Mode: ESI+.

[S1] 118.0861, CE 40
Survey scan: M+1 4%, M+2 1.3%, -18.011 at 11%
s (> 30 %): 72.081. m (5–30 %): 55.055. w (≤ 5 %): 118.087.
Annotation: The ion is C5H12NO2+. tR 2.9 min.
Assigned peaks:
- 55.055 C4H7+ (loss of CH5NO2)
- 72.081 C4H10N+ (loss of CH2O2)
- 118.087 C5H12NO2+ precursor

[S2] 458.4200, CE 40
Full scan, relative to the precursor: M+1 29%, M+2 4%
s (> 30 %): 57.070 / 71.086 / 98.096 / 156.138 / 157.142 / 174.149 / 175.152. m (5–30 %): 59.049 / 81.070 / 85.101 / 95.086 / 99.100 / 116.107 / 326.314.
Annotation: C27H56NO4+; most likely C27H55NO4 as [M+H]+. No structure assigned. tR 3.2 min.
Assigned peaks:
- 57.070 C4H9+
- 59.049 C3H7O+
- 71.086 C5H11+
- 81.070 C6H9+
- 85.101 C6H13+
- 95.086 C7H11+
- 98.096 C6H12N+
- 116.107 C6H14NO+
- 156.138 C9H18NO+
- 174.149 C9H20NO2+

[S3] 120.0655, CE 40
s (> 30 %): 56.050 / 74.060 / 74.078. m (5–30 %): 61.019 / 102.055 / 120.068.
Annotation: C4H10NO3+; most likely C4H9NO3 as [M+H]+. No structure assigned. Likely class: Carboxylic acids and derivatives. tR 3.3 min.
Chance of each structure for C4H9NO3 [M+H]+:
- threonine, CC(O)C(N)C(=O)O (21%)
- Homoserine, NC(CCO)C(=O)O (20%)
- O=C(O)CNCCO (5%)
- N-Methylserine, CNC(CO)C(=O)O (3%)
- not listed (51%)
Assigned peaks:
- 56.050 C3H6N+ (loss of CH2O2 + H2O)
- 74.060 C3H8NO+ (loss of CH2O2)
- 102.055 C4H8NO2+ (loss of H2O)

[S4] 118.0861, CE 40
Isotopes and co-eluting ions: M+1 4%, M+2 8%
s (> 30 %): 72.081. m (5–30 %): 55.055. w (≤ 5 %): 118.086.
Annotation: The ion is C5H12NO2+. Likely class: Carboxylic acids and derivatives. tR 3.3 min.
Assigned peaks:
- 55.055 C4H7+ (loss of CH5NO2)
- 72.081 C4H10N+ (loss of CH2O2)
- 118.086 C5H12NO2+ precursor

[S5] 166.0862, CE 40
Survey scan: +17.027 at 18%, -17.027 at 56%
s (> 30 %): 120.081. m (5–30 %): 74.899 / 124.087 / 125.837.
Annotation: C9H12NO2+; most likely C9H11NO2 as [M+H]+. No structure assigned. tR 3.4 min.
Chance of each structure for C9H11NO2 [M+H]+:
- Phenylalanine, NC(Cc1ccccc1)C(=O)O (27%)
- not listed (73%)
Assigned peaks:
- 120.081 C8H10N+ (loss of CH2O2)

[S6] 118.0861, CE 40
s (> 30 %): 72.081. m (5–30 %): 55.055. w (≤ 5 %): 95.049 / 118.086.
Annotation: The ion is C5H12NO2+. Likely class: Carboxylic acids and derivatives. tR 3.5 min.
Assigned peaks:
- 55.055 C4H7+ (loss of CH5NO2)
- 72.081 C4H10N+ (loss of CH2O2)
- 118.086 C5H12NO2+ precursor

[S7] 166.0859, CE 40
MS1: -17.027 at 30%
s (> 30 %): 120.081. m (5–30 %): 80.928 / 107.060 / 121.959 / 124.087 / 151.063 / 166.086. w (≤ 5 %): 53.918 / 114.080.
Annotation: C9H12NO2+; most likely C9H11NO2 as [M+H]+. No structure assigned. tR 3.6 min.
Chance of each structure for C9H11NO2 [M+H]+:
- Phenylalanine, NC(Cc1ccccc1)C(=O)O (30%)
- not listed (70%)
Assigned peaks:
- 120.081 C8H10N+ (loss of CH2O2)
- 166.086 C9H12NO2+ precursor

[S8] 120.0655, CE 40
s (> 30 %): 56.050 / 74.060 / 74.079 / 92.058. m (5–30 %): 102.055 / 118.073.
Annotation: C4H10NO3+; most likely C4H9NO3 as [M+H]+. No structure assigned. Likely class: Carboxylic acids and derivatives. tR 3.7 min.
Chance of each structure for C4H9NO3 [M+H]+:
- threonine, CC(O)C(N)C(=O)O (38%)
- Homoserine, NC(CCO)C(=O)O (9%)
- O=C(O)CNCCO (5%)
- not listed (48%)
Assigned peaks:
- 56.050 C3H6N+ (loss of CH2O2 + H2O)
- 74.060 C3H8NO+ (loss of CH2O2)
- 102.055 C4H8NO2+ (loss of H2O)

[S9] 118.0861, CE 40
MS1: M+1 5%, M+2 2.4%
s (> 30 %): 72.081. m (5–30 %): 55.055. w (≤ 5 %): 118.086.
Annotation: The ion is C5H12NO2+. tR 3.7 min.
Assigned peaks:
- 55.055 C4H7+ (loss of CH5NO2)
- 72.081 C4H10N+ (loss of CH2O2)
- 118.086 C5H12NO2+ precursor

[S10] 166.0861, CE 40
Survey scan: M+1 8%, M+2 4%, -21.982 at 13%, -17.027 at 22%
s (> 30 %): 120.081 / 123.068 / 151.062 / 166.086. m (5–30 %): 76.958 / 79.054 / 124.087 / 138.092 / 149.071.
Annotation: C9H12NO2+; most likely C9H11NO2 as [M+H]+. No structure assigned. tR 3.8 min.
Chance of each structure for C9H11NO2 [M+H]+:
- 2-amino-3,5,6-trimethylcyclohexa-2,5-diene-1,4-dione, CC1=C(C)C(=O)C(N)=C(C)C1=O (13%)
- Phenylalanine, NC(Cc1ccccc1)C(=O)O (7%)
- not listed (80%)
Assigned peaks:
- 79.054 C6H7+ (loss of C3H5NO2)
- 120.081 C8H10N+ (loss of CH2O2)
- 123.068 C7H9NO+•
- 138.092 C8H12NO+ (loss of CO)
- 151.062 C8H9NO2+•
- 166.086 C9H12NO2+ precursor

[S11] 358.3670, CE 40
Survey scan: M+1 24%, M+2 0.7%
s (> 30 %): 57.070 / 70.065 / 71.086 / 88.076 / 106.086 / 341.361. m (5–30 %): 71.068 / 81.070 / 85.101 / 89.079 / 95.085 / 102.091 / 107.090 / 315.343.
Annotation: The ion is C22H48NO2+. tR 3.9 min.
Assigned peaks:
- 57.070 C4H9+
- 71.086 C5H11+
- 81.070 C6H9+
- 85.101 C6H13+
- 95.085 C7H11+

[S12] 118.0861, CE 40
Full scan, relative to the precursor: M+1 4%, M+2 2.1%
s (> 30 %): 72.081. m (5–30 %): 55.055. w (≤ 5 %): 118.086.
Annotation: The ion is C5H12NO2+. Likely class: Carboxylic acids and derivatives. tR 3.9 min.
Assigned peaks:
- 55.055 C4H7+ (loss of CH5NO2)
- 72.081 C4H10N+ (loss of CH2O2)
- 118.086 C5H12NO2+ precursor

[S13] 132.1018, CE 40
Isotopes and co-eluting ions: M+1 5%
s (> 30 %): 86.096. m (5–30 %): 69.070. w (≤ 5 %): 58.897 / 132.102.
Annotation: C6H14NO2+; most likely C6H13NO2 as [M+H]+. No structure assigned. tR 4.1 min.
Chance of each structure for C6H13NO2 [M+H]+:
- Leucine, CC(C)CC(N)C(=O)O (34%)
- Isoleucine, CCC(C)C(N)C(=O)O (8%)
- Norleucine, CCCCC(N)C(=O)O (3%)
- not listed (55%)
Assigned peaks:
- 69.070 C5H9+ (loss of CH5NO2)
- 86.096 C5H12N+ (loss of CH2O2)
- 132.102 C6H14NO2+ precursor

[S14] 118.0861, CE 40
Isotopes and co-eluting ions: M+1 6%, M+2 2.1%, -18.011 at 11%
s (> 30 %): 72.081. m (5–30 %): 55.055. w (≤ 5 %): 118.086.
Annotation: The ion is C5H12NO2+. Likely class: Carboxylic acids and derivatives. tR 4.1 min.
Assigned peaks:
- 55.055 C4H7+ (loss of CH5NO2)
- 72.081 C4H10N+ (loss of CH2O2)
- 118.086 C5H12NO2+ precursor

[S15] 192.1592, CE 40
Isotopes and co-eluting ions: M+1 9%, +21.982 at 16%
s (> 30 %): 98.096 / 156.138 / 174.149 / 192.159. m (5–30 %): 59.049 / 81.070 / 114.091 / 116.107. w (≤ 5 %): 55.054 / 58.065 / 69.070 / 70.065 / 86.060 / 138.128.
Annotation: Neutral formula C9H21NO3 ([M+H]+); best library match Triisopropanolamine, SMILES CC(O)CN(CC(C)O)CC(C)O. tR 4.3 min.
Assigned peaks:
- 59.049 C3H7O+
- 81.070 C6H9+
- 98.096 C6H12N+ (loss of C3H10O3)
- 114.091 C6H12NO+ (loss of C3H10O2)
- 116.107 C6H14NO+ (loss of C3H8O2)
- 138.128 C9H16N+ (loss of 3 H2O)
- 156.138 C9H18NO+ (loss of 2 H2O)
- 174.149 C9H20NO2+ (loss of H2O)
- 192.159 C9H22NO3+ precursor

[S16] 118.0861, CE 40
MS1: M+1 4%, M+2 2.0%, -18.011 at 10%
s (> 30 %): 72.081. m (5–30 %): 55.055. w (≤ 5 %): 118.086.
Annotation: The ion is C5H12NO2+. Likely class: Carboxylic acids and derivatives. tR 4.3 min.
Assigned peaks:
- 55.055 C4H7+ (loss of CH5NO2)
- 72.081 C4H10N+ (loss of CH2O2)
- 118.086 C5H12NO2+ precursor

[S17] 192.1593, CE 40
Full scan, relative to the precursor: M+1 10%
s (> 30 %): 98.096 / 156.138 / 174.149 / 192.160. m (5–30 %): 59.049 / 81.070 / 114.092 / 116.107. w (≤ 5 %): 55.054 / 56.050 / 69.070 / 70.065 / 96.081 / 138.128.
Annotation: [M+H]+ of Triisopropanolamine (C9H21NO3); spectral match. CC(O)CN(CC(C)O)CC(C)O. tR 4.5 min.
Assigned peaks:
- 59.049 C3H7O+
- 81.070 C6H9+
- 96.081 C6H10N+ (loss of C3H12O3)
- 98.096 C6H12N+ (loss of C3H10O3)
- 114.092 C6H12NO+ (loss of C3H10O2)
- 116.107 C6H14NO+ (loss of C3H8O2)
- 138.128 C9H16N+ (loss of 3 H2O)
- 156.138 C9H18NO+ (loss of 2 H2O)
- 174.149 C9H20NO2+ (loss of H2O)
- 192.160 C9H22NO3+ precursor

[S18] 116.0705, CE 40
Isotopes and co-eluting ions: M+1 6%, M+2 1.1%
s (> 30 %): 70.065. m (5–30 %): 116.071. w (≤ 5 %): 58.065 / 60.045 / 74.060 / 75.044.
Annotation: C5H10NO2+; most likely C5H9NO2 as [M+H]+. No structure assigned. Likely class: Carboxylic acids and derivatives. tR 4.5 min.
Chance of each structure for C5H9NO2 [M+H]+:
- Proline, O=C(O)C1CCCN1 (30%)
- not listed (70%)
Assigned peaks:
- 70.065 C4H8N+ (loss of CH2O2)
- 116.071 C5H10NO2+ precursor

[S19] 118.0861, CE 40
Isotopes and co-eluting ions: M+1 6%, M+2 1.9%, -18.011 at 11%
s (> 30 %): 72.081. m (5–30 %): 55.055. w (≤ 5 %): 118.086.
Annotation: The ion is C5H12NO2+. Likely class: Carboxylic acids and derivatives. tR 4.7 min.
Assigned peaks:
- 55.055 C4H7+ (loss of CH5NO2)
- 72.081 C4H10N+ (loss of CH2O2)
- 118.086 C5H12NO2+ precursor

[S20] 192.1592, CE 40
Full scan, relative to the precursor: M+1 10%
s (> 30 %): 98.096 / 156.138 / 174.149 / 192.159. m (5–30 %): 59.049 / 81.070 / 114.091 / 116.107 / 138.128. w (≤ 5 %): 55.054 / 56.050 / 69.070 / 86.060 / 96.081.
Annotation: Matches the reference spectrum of Triisopropanolamine. Formula C9H21NO3, ion [M+H]+, structure CC(O)CN(CC(C)O)CC(C)O. tR 4.8 min.
Assigned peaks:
- 59.049 C3H7O+
- 81.070 C6H9+
- 96.081 C6H10N+ (loss of C3H12O3)
- 98.096 C6H12N+ (loss of C3H10O3)
- 114.091 C6H12NO+ (loss of C3H10O2)
- 116.107 C6H14NO+ (loss of C3H8O2)
- 138.128 C9H16N+ (loss of 3 H2O)
- 156.138 C9H18NO+ (loss of 2 H2O)
- 174.149 C9H20NO2+ (loss of H2O)
- 192.159 C9H22NO3+ precursor

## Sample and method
Species: Mus musculus
Instrument: Thermo Q Exactive Orbitrap
Sample metadata: treatment: vehicle (saline, oral gavage); material: tumor interstitial fluid (pancreatic ductal adenocarcinoma); time: 2 hours after treatment; chromatography: HILIC; XBridge Amide (100 x 4.6mm,3.5um)
Title: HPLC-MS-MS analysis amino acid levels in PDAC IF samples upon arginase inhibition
